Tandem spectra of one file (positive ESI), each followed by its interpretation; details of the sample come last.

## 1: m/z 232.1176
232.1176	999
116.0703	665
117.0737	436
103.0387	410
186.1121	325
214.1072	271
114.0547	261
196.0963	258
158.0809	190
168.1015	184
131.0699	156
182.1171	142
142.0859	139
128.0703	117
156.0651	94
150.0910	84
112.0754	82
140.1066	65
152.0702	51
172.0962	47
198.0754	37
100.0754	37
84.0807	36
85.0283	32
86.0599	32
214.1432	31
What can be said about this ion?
Ion C10H18NO5+, likely [M+H]+ of C10H17NO5; structure open. Estimated probability 0.92. tR 0.4 min.
Peak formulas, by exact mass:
  232.1176: C10H18NO5+ precursor
  214.1072: C10H16NO4+ loss of H2O
  198.0754: C9H12NO4+ loss of CH6O
  196.0963: C10H14NO3+ loss of 2 H2O
  186.1121: C9H16NO3+ loss of CH2O2
  172.0962: C8H14NO3+ loss of C2H4O2
  168.1015: C9H14NO2+ loss of CH2O2 + H2O
  158.0809: C7H12NO3+ loss of C3H6O2
  156.0651: C7H10NO3+ loss of C3H8O2
  152.0702: C8H10NO2+ loss of C2H8O3
  150.0910: C9H12NO+ loss of CH6O4
  142.0859: C7H12NO2+ loss of C3H6O3
  140.1066: C8H14NO+ loss of C2H4O4
  131.0699: C6H11O3+ loss of C4H7NO2
  128.0703: C6H10NO2+ loss of C4H8O3
  116.0703: C5H10NO2+ loss of C5H8O3
  114.0547: C5H8NO2+ loss of C5H10O3
  112.0754: C6H10NO+ loss of C4H8O4
  103.0387: C4H7O3+ loss of C6H11NO2
  100.0754: C5H10NO+ loss of C5H8O4
  86.0599: C4H8NO+ loss of C6H10O4
  85.0283: C4H5O2+ loss of C6H13NO3
  84.0807: C5H10N+ loss of C5H8O5

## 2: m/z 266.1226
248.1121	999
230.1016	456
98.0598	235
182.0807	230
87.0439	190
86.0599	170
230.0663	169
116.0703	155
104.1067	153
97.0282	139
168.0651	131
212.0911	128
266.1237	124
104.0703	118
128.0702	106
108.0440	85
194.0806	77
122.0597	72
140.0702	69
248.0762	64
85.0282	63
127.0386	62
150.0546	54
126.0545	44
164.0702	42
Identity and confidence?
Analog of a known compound (O=CC(NCC(O)C(O)CO)C(O)C(O)C(O)CO); mass difference -18.0106, -H2O. That gives C10H20NO7+. The scaffold is a hypothesis. tR 0.3 min.
Peak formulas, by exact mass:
  266.1237: C10H20NO7+ precursor
  248.1121: C10H18NO6+ loss of H2O
  230.1016: C10H16NO5+ loss of 2 H2O
  212.0911: C10H14NO4+ loss of 3 H2O
  194.0806: C10H12NO3+ loss of H8O4
  182.0807: C9H12NO3+ loss of CH8O4
  168.0651: C8H10NO3+ loss of C2H10O4
  164.0702: C9H10NO2+ loss of CH10O5
  140.0702: C7H10NO2+ loss of C3H10O5
  128.0702: C6H10NO2+ loss of C4H10O5
  127.0386: C6H7O3+ loss of C4H13NO4
  126.0545: C6H8NO2+ loss of C4H12O5
  122.0597: C7H8NO+ loss of C3H12O6
  116.0703: C5H10NO2+ loss of C5H10O5
  108.0440: C6H6NO+ loss of C4H14O6
  104.0703: C4H10NO2+ loss of C6H10O5
  98.0598: C5H8NO+ loss of C5H12O6
  97.0282: C5H5O2+ loss of C5H15NO5
  87.0439: C4H7O2+ loss of C6H13NO5
  86.0599: C4H8NO+ loss of C6H12O6
  85.0282: C4H5O2+ loss of C6H15NO5

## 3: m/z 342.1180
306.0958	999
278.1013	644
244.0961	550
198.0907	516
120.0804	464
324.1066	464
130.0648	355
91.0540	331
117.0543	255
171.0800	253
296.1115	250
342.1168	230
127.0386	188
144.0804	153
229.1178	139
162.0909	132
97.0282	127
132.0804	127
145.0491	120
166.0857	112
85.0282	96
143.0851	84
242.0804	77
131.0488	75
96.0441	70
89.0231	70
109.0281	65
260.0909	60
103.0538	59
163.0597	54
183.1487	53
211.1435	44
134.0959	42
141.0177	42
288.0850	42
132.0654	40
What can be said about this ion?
Ion C15H20NO8+, likely [M+H]+ of C15H19NO8; structure open. Likely class: Carboxylic acids and derivatives. Estimated probability 0.96. tR 0.5 min.
Structure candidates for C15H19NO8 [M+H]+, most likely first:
  O=C(O)C(Cc1ccccc1)NCC(=O)C(O)C(O)C(O)C(=O)O (0.13)
  O=C(O)C(Cc1ccccc1)NC(=O)C1OC(O)C(O)C(O)C1O (in silico) (0.11)
  none of these (0.76)
Peak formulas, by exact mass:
  342.1168: C15H20NO8+ precursor
  324.1066: C15H18NO7+ loss of H2O
  306.0958: C15H16NO6+ loss of 2 H2O
  296.1115: C14H18NO6+ loss of CH2O2
  278.1013: C14H16NO5+ loss of CH2O2 + H2O
  260.0909: C14H14NO4+ loss of CH6O4
  244.0961: C14H14NO3+ loss of CH6O5
  242.0804: C14H12NO3+ loss of CH8O5
  198.0907: C13H12NO+ loss of C2H8O7
  171.0800: C12H11O+ loss of C3H9NO7
  166.0857: C9H12NO2+ loss of C6H8O6
  163.0597: C6H11O5+ loss of C9H9NO3
  162.0909: C10H12NO+ loss of C5H8O7
  145.0491: C6H9O4+ loss of C9H11NO4
  144.0804: C10H10N+ loss of C5H10O8
  143.0851: C11H11+ loss of C4H9NO8
  141.0177: C6H5O4+
  134.0959: C9H12N+
  132.0804: C9H10N+
  132.0654: C5H10NO3+
  131.0488: C9H7O+
  130.0648: C9H8N+
  127.0386: C6H7O3+
  120.0804: C8H10N+
  117.0543: C5H9O3+
  109.0281: C6H5O2+
  103.0538: C8H7+
  97.0282: C5H5O2+
  96.0441: C5H6NO+
  91.0540: C7H7+
  89.0231: C3H5O3+
  85.0282: C4H5O2+

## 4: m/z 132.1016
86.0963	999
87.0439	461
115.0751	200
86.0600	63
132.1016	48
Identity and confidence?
Ion formula C6H14NO2+; adduct and structure open. Estimated probability 1.00. tR 0.5 min.
Peak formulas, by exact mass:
  132.1016: C6H14NO2+ precursor
  115.0751: C6H11O2+ loss of NH3
  87.0439: C4H7O2+ loss of C2H7N
  86.0963: C5H12N+ loss of CH2O2
  86.0600: C4H8NO+ loss of C2H6O

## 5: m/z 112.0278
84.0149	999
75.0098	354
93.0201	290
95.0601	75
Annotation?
Not annotated. tR 0.4 min.

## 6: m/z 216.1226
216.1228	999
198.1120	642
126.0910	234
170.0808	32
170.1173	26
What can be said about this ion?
Ion formula C10H18NO4+; adduct and structure open. Estimated probability 1.00. tR 0.4 min.
Peak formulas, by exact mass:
  216.1228: C10H18NO4+ precursor
  198.1120: C10H16NO3+ loss of H2O
  170.1173: C9H16NO2+ loss of CH2O2
  170.0808: C8H12NO3+ loss of C2H6O
  126.0910: C7H12NO+ loss of C3H6O3

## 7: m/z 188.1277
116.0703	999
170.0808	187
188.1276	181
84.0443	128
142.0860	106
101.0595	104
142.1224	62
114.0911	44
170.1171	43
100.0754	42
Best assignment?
Ion C9H18NO3+, likely [M+H]+ of C9H17NO3; structure open. Likely class: Carboxylic acids and derivatives. Estimated probability 0.94. tR 0.5 min.
Peak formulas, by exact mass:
  188.1276: C9H18NO3+ precursor
  170.1171: C9H16NO2+ loss of H2O
  142.1224: C8H16NO+ loss of CH2O2
  142.0860: C7H12NO2+ loss of C2H6O
  116.0703: C5H10NO2+ loss of C4H8O
  114.0911: C6H12NO+ loss of C3H6O2
  101.0595: C5H9O2+ loss of C4H9NO
  100.0754: C5H10NO+ loss of C4H8O2
  84.0443: C4H6NO+ loss of C5H12O2

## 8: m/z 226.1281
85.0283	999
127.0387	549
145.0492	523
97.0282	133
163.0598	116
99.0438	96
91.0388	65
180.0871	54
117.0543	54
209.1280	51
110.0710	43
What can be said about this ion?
Ion C8H20NO6+, likely [M+NH4]+ of C8H16O6; structure open. Likely class: Organooxygen compounds. Estimated probability 0.97. tR 0.4 min.
Structure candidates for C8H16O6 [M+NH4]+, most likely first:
  Eleutheroside C, CCOC1OC(CO)C(O)C(O)C1O (0.45)
  Ethyl beta-d-galactofuranoside, CCOC1OC(C(O)CO)C(O)C1O (0.13)
  none of these (0.42)
Peak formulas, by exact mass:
  180.0871: C6H14NO5+ loss of C2H6O
  163.0598: C6H11O5+ loss of C2H9NO
  145.0492: C6H9O4+ loss of C2H11NO2
  127.0387: C6H7O3+ loss of C2H13NO3
  117.0543: C5H9O3+ loss of C3H11NO3
  99.0438: C5H7O2+ loss of C3H13NO4
  97.0282: C5H5O2+ loss of C3H15NO4
  91.0388: C3H7O3+ loss of C5H13NO3
  85.0283: C4H5O2+ loss of C4H15NO4

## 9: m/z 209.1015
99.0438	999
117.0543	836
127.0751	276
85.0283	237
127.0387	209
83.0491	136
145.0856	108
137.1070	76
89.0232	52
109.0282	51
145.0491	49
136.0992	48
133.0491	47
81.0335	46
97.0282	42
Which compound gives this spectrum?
Ion C8H17O6+, likely [M+H]+ of C8H16O6; structure open. Estimated probability 0.97. tR 0.5 min.
Structure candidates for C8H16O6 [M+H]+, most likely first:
  CCOC(=O)C(O)C(O)C(O)C(C)O (in silico) (0.14)
  none of these (0.86)
Peak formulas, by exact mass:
  145.0856: C7H13O3+ loss of CH2O2 + H2O
  145.0491: C6H9O4+ loss of C2H8O2
  133.0491: C5H9O4+ loss of C3H8O2
  127.0751: C7H11O2+ loss of CH6O4
  127.0387: C6H7O3+ loss of C2H10O3
  117.0543: C5H9O3+ loss of C3H8O3
  109.0282: C6H5O2+ loss of C2H12O4
  99.0438: C5H7O2+ loss of C3H10O4
  97.0282: C5H5O2+ loss of C3H12O4
  89.0232: C3H5O3+ loss of C5H12O3
  85.0283: C4H5O2+ loss of C4H12O4
  83.0491: C5H7O+ loss of C3H10O5
  81.0335: C5H5O+ loss of C3H12O5

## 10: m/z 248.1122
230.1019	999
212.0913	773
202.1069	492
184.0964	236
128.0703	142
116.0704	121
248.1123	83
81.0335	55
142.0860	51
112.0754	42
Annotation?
Ion formula C10H18NO6+; adduct and structure open. Estimated probability 1.00. tR 0.4 min.
Peak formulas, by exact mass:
  248.1123: C10H18NO6+ precursor
  230.1019: C10H16NO5+ loss of H2O
  212.0913: C10H14NO4+ loss of 2 H2O
  202.1069: C9H16NO4+ loss of CH2O2
  184.0964: C9H14NO3+ loss of CH2O2 + H2O
  142.0860: C7H12NO2+ loss of C3H6O4
  128.0703: C6H10NO2+ loss of C4H8O4
  116.0704: C5H10NO2+ loss of C5H8O4
  112.0754: C6H10NO+ loss of C4H8O5
  81.0335: C5H5O+ loss of C5H13NO5

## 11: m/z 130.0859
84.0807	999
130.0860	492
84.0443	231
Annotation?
Ion formula C6H12NO2+; adduct and structure open. Likely class: Carboxylic acids and derivatives. May be an in-source fragment. Estimated probability 1.00. tR 0.4 min.
Peak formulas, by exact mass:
  130.0860: C6H12NO2+ precursor
  84.0807: C5H10N+ loss of CH2O2
  84.0443: C4H6NO+ loss of C2H6O

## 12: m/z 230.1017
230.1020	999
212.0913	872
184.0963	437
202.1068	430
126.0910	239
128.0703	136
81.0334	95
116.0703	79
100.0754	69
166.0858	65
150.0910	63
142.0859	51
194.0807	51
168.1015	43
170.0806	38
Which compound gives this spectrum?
Ion formula C10H16NO5+; adduct and structure open. Estimated probability 1.00. tR 0.3 min.
Peak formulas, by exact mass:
  230.1020: C10H16NO5+ precursor
  212.0913: C10H14NO4+ loss of H2O
  202.1068: C9H16NO4+ loss of CO
  194.0807: C10H12NO3+ loss of 2 H2O
  184.0963: C9H14NO3+ loss of CH2O2
  170.0806: C8H12NO3+ loss of C2H4O2
  168.1015: C9H14NO2+ loss of CH2O3
  166.0858: C9H12NO2+ loss of CH2O2 + H2O
  150.0910: C9H12NO+ loss of CH4O4
  142.0859: C7H12NO2+ loss of C3H4O3
  128.0703: C6H10NO2+ loss of C4H6O3
  126.0910: C7H12NO+ loss of C3H4O4
  116.0703: C5H10NO2+ loss of C5H6O3
  100.0754: C5H10NO+ loss of C5H6O4
  81.0334: C5H5O+ loss of C5H11NO4

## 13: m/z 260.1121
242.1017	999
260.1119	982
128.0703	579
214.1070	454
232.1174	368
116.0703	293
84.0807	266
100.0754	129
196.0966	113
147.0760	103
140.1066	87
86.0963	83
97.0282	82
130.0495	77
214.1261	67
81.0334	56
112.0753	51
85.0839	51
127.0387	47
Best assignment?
Ion formula C11H18NO6+; adduct and structure open. Likely class: Carboxylic acids and derivatives. Estimated probability 1.00. tR 0.4 min.
Peak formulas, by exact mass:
  260.1119: C11H18NO6+ precursor
  242.1017: C11H16NO5+ loss of H2O
  232.1174: C10H18NO5+ loss of CO
  214.1070: C10H16NO4+ loss of CH2O2
  196.0966: C10H14NO3+ loss of CH2O2 + H2O
  140.1066: C8H14NO+ loss of C3H4O5
  130.0495: C5H8NO3+ loss of C6H10O3
  128.0703: C6H10NO2+ loss of C5H8O4
  127.0387: C6H7O3+ loss of C5H11NO3
  116.0703: C5H10NO2+ loss of C6H8O4
  112.0753: C6H10NO+ loss of C5H8O5
  100.0754: C5H10NO+ loss of C6H8O5
  97.0282: C5H5O2+ loss of C6H13NO4
  86.0963: C5H12N+ loss of C6H6O6
  84.0807: C5H10N+ loss of C6H8O6
  81.0334: C5H5O+ loss of C6H13NO5

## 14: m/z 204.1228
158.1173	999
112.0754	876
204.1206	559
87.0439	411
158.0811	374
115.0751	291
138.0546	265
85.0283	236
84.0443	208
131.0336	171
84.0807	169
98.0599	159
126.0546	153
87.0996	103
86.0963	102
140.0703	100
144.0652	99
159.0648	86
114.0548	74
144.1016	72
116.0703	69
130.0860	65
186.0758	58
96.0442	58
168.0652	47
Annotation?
Not annotated. tR 0.5 min.

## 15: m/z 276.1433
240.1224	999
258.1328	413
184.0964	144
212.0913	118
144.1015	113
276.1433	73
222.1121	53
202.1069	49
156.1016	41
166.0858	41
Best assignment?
Ion formula C12H22NO6+; adduct and structure open. Estimated probability 0.99. tR 0.5 min.
Peak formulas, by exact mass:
  276.1433: C12H22NO6+ precursor
  258.1328: C12H20NO5+ loss of H2O
  240.1224: C12H18NO4+ loss of 2 H2O
  222.1121: C12H16NO3+ loss of 3 H2O
  212.0913: C10H14NO4+ loss of C2H8O2
  202.1069: C9H16NO4+ loss of C3H6O2
  184.0964: C9H14NO3+ loss of C3H8O3
  166.0858: C9H12NO2+ loss of C3H10O4
  156.1016: C8H14NO2+ loss of C4H8O4
  144.1015: C7H14NO2+ loss of C5H8O4

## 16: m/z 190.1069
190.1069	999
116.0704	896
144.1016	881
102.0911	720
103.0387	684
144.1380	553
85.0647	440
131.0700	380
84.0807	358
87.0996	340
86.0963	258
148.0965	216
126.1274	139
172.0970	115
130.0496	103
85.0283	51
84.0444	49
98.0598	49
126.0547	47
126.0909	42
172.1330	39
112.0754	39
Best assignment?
Ion formula C8H16NO4+; adduct and structure open. Likely class: Carboxylic acids and derivatives. Estimated probability 1.00. tR 0.4 min.
Peak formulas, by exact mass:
  190.1069: C8H16NO4+ precursor
  172.0970: C8H14NO3+ loss of H2O
  148.0965: C6H14NO3+ loss of C2H2O
  144.1016: C7H14NO2+ loss of CH2O2
  131.0700: C6H11O3+ loss of C2H5NO
  130.0496: C5H8NO3+ loss of C3H8O
  126.0909: C7H12NO+ loss of CH2O2 + H2O
  126.0547: C6H8NO2+ loss of C2H8O2
  116.0704: C5H10NO2+ loss of C3H6O2
  112.0754: C6H10NO+ loss of C2H6O3
  103.0387: C4H7O3+ loss of C4H9NO
  102.0911: C5H12NO+ loss of C3H4O3
  98.0598: C5H8NO+ loss of C3H8O3
  86.0963: C5H12N+ loss of C3H4O4
  85.0647: C5H9O+ loss of C3H7NO3
  85.0283: C4H5O2+ loss of C4H11NO2
  84.0807: C5H10N+ loss of C3H6O4
  84.0444: C4H6NO+ loss of C4H10O3

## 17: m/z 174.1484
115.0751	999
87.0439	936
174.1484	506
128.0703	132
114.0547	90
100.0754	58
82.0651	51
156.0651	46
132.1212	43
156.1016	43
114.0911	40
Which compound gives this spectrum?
Ion formula C9H20NO2+; adduct and structure open. Estimated probability 1.00. tR 0.5 min.
Structure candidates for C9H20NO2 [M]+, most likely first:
  Butyrylcholine, CCCC(=O)OCC[N+](C)(C)C (0.08)
  [(2R)-2-hydroxy-4-oxohexyl]-trimethylazanium, CCC(=O)CC(O)C[N+](C)(C)C (0.04)
  none of these (0.88)
Peak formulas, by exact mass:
  174.1484: C9H20NO2+ precursor
  115.0751: C6H11O2+ loss of C3H9N
  114.0911: C6H12NO+ loss of C3H8O
  100.0754: C5H10NO+ loss of C4H10O
  87.0439: C4H7O2+ loss of C5H13N
  82.0651: C5H8N+ loss of C4H12O2

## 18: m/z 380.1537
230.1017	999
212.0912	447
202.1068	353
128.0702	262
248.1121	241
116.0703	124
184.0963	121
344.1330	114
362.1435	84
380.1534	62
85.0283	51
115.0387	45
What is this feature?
Ion formula C15H26NO10+; adduct and structure open. Estimated probability 0.99. tR 0.4 min.
Peak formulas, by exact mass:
  380.1534: C15H26NO10+ precursor
  362.1435: C15H24NO9+ loss of H2O
  344.1330: C15H22NO8+ loss of 2 H2O
  248.1121: C10H18NO6+ loss of C5H8O4
  230.1017: C10H16NO5+ loss of C5H10O5
  212.0912: C10H14NO4+ loss of C5H12O6
  202.1068: C9H16NO4+ loss of C6H10O6
  184.0963: C9H14NO3+ loss of C6H12O7
  128.0702: C6H10NO2+
  116.0703: C5H10NO2+
  115.0387: C5H7O3+
  85.0283: C4H5O2+

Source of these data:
Mass spectrometer: Q Exactive
Method: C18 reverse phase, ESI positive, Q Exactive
Extract: methanol-water (1:1)
Material: wine stain extract
Run type: standard
Data set: phase2 1000 teeth
